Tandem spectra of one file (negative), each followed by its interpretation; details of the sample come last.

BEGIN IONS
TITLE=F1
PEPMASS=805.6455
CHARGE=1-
745.6218 999 C42H86N2O6P-
168.0428 233 C4H11NO4P-
281.2493 111 C18H33O2-
409.1607 93
282.2526 89
575.0776 69
409.1251 66
256.2368 65
763.8010 64
418.7417 63
554.3276 61
409.9845 60
75.9048 57
141.0469 55
END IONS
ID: SM 38:0;O2, C43H89N2O6P, [M+HCOO]-; sphingomyelin by its class-specific fragments. tR 13.6 min. Energy setting: 30.

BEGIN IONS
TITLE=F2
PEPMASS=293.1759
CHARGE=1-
221.1548 999 C14H21O2-
236.1055 597 C13H16O4-•
220.1470 426 C14H20O2-•
192.1157 44
END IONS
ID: The ion is best explained as C17H25O4-. tR 13.6 min. Energy setting: 30.

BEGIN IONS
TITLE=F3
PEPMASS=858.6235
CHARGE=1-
279.2332 999 C18H31O2-
311.2957 406 C20H39O2-
281.2488 154 C18H33O2-
798.6040 73 C45H85NO8P-
536.3754 60 C27H55NO7P-
637.2555 49
309.2802 47 C20H37O2-
182.9209 45
529.9160 44
106.8602 43
133.9262 43
732.9889 41
END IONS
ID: Head-group and chain ions give phosphatidylcholine: PC 18:2_20:0, C46H88NO8P, [M+HCOO]-. Chain lengths come from the fragments; sn-positions and double-bond positions are open. tR 13.6 min. Energy setting: 30.

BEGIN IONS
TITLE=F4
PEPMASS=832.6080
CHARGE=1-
281.2489 999 C18H33O2-
283.2646 390 C18H35O2-
772.6481 286
168.0434 72 C4H11NO4P-
END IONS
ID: Lipid PC 36:1 (C44H86NO8P, [M+HCOO]-); chains and positions are not fixed. tR 13.6 min. Energy setting: 30.

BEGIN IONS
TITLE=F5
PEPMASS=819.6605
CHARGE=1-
759.6400 999 C43H88N2O6P-
168.0430 280 C4H11NO4P-
281.2491 171 C18H33O2-
282.2526 115
406.6537 71
536.5277 70
263.9767 60
76.9934 59
235.7546 57
257.1256 56
418.8110 56
766.8353 53
END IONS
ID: SM 39:0;O2, C44H91N2O6P, [M+HCOO]-; sphingomyelin by its class-specific fragments. Only the total of carbons and double bonds is known. tR 13.6 min. Energy setting: 30.

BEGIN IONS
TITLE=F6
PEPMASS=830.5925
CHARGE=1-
279.2332 999 C18H31O2-
281.2492 383 C18H33O2-
770.6304 368
283.2648 298 C18H35O2-
168.0434 110 C4H11NO4P-
410.0736 53
770.5673 51 C43H81NO8P-
508.3416 50 C25H51NO7P-
452.0376 45
587.2192 43
413.8590 42
181.0687 40
END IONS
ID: phosphatidylcholine; PC 36:2; C44H84NO8P; [M+HCOO]-. tR 13.6 min. Energy setting: 30.

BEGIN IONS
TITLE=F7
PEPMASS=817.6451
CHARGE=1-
757.6259 999 C43H86N2O6P-
279.2333 244 C18H31O2-
817.6515 225 C45H90N2O8P- precursor
168.0434 183 C4H11NO4P-
78.9588 153 O3P-
406.7504 144
642.0112 131
435.3347 119
764.9529 117
242.8314 111
328.1651 111
698.1804 110
397.0515 105
END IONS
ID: Level 3: SM 39:1;O2 | C44H89N2O6P | [M+HCOO]-. tR 13.6 min. Energy setting: 30.

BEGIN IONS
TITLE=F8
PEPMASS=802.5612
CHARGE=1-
279.2331 999 C18H31O2-
255.2335 393 C16H31O2-
408.6946 151
621.5349 123
494.8558 111
377.0638 102 C14H18O10P-
446.3076 102
326.6714 101
432.6556 100
462.3366 99 C24H49NO5P-
249.7582 97
269.2363 96
205.1250 94
449.8675 92
134.8588 88
77.9317 81
END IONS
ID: Lipid PC 34:2 (C42H80NO8P, [M+HCOO]-); chains and positions are not fixed. tR 13.7 min. Energy setting: 30.

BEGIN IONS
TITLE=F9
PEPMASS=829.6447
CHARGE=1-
769.6239 999 C44H86N2O6P-
168.0432 323 C4H11NO4P-
281.2487 293 C18H33O2-
279.2327 140 C18H31O2-
282.2523 131
611.3933 81
651.4655 78
407.0158 75
280.2358 73
517.2874 67
78.9588 64 O3P-
END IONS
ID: Lipid: SM 40:2;O2 (C45H89N2O6P, [M+HCOO]-). tR 13.7 min. Energy setting: 30.

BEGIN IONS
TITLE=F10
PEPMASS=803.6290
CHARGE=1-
743.6082 999 C42H84N2O6P-
168.0428 272 C4H11NO4P-
78.9587 85 O3P-
279.2330 73 C18H31O2-
280.2369 71
409.9710 49
634.6285 48
654.6833 46
548.3476 46
232.8603 44
574.4860 43
END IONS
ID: Lipid: SM 38:1;O2 (C43H87N2O6P, [M+HCOO]-). tR 13.7 min. Energy setting: 30.

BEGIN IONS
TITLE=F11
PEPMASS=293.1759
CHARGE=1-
221.1548 999 C14H21O2-
236.1055 629 C13H16O4-•
220.1470 404 C14H20O2-•
END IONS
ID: Level 4: C17H25O4-. tR 13.7 min. Energy setting: 30.

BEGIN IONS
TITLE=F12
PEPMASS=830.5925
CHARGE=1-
279.2332 999 C18H31O2-
281.2492 392 C18H33O2-
283.2654 271 C18H35O2-
770.6297 258
168.0426 104 C4H11NO4P-
720.4543 61
317.3360 60
280.3207 55
378.0838 55
513.1007 54
137.8784 53
95.1317 49
104.9806 49
END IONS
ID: Ion C45H85NO10P-, likely [M+HCOO]- of C44H84NO8P; structure open. tR 13.8 min. Energy setting: 30.

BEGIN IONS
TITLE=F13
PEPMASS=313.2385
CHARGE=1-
313.2390 999 C18H33O4- precursor
201.1134 430 C10H17O4-
255.2333 410 C16H31O2-
183.1387 393 C11H19O2-
75.0085 313 C2H3O3-
277.2180 206 C18H29O2-
171.1021 141 C9H15O3-
106.0734 129
END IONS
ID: Ion formula C18H33O4-; adduct and structure open. Possibly formed in the source. tR 13.8 min. Energy setting: 30.

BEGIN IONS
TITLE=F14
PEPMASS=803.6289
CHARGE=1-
743.6080 999 C42H84N2O6P-
168.0430 253 C4H11NO4P-
280.2362 152
279.2328 136 C18H31O2-
408.4395 100
500.3233 80
620.4034 77
159.9164 77
121.9852 75
94.0220 63
END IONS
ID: sphingomyelin; SM 38:1;O2; C43H87N2O6P; [M+HCOO]-. tR 13.8 min. Energy setting: 30.

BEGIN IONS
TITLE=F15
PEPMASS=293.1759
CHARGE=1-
221.1548 999 C14H21O2-
236.1056 619 C13H16O4-•
220.1471 454 C14H20O2-•
192.1153 44
END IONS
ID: Precursor ion composition C17H25O4-; no structure assigned. tR 13.8 min. Energy setting: 30.

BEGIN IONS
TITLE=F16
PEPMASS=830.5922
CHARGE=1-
279.2331 999 C18H31O2-
281.2484 396 C18H33O2-
283.2654 328 C18H35O2-
770.6317 160
168.0437 89 C4H11NO4P-
734.4668 86
406.6847 79
614.8907 70
313.9257 68
216.7910 67
591.7089 62
242.9616 61
END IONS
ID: Ion C45H85NO10P-, likely [M+HCOO]- of C44H84NO8P; structure open. tR 13.9 min. Energy setting: 30.

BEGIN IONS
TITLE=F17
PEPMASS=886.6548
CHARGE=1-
279.2330 999 C18H31O2-
339.3274 264 C22H43O2-
281.2486 135 C18H33O2-
826.6363 58 C47H89NO8P-
695.8627 45
168.0430 45 C4H11NO4P-
200.8028 42
406.8283 41
406.8583 41
END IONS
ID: Fragments are those of a phosphatidylcholine. Mass fits PC 18:2_22:0, C48H92NO8P, as [M+HCOO]-. Double-bond positions are not determined. tR 13.9 min. Energy setting: 30.

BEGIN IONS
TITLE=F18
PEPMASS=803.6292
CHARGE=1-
743.6094 999 C42H84N2O6P-
168.0430 328 C4H11NO4P-
280.2383 190
279.2332 163 C18H31O2-
311.3459 150
92.0410 130
509.5871 122
87.0788 121
234.9732 116
END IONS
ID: Level 3: SM 38:1;O2 | C43H87N2O6P | [M+HCOO]-. tR 13.9 min. Energy setting: 30.

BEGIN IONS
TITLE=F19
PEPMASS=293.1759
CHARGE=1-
221.1548 999 C14H21O2-
236.1056 619 C13H16O4-•
220.1470 425 C14H20O2-•
192.1158 43
END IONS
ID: Level 4: C17H25O4-. tR 13.9 min. Energy setting: 30.

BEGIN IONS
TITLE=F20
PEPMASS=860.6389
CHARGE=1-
281.2489 999 C18H33O2-
311.2957 413 C20H39O2-
800.6172 56 C45H87NO8P-
283.2643 43 C18H35O2-
END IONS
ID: Level 3: PC 18:1_20:0 | C46H90NO8P | [M+HCOO]-. tR 14.0 min. Energy setting: 30.

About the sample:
Source: Helicoverpa armigera
MS platform: Thermo Fusion Tribrid Orbitrap
Preparation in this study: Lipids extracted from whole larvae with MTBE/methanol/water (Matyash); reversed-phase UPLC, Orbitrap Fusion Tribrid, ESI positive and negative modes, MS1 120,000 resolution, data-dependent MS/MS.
Run details: method: negative mode; time: mid response (12-24 h); treatment: artificial diet with rCanPI-7 protease inhibitor; medium: artificial diet; material: whole larvae
Study: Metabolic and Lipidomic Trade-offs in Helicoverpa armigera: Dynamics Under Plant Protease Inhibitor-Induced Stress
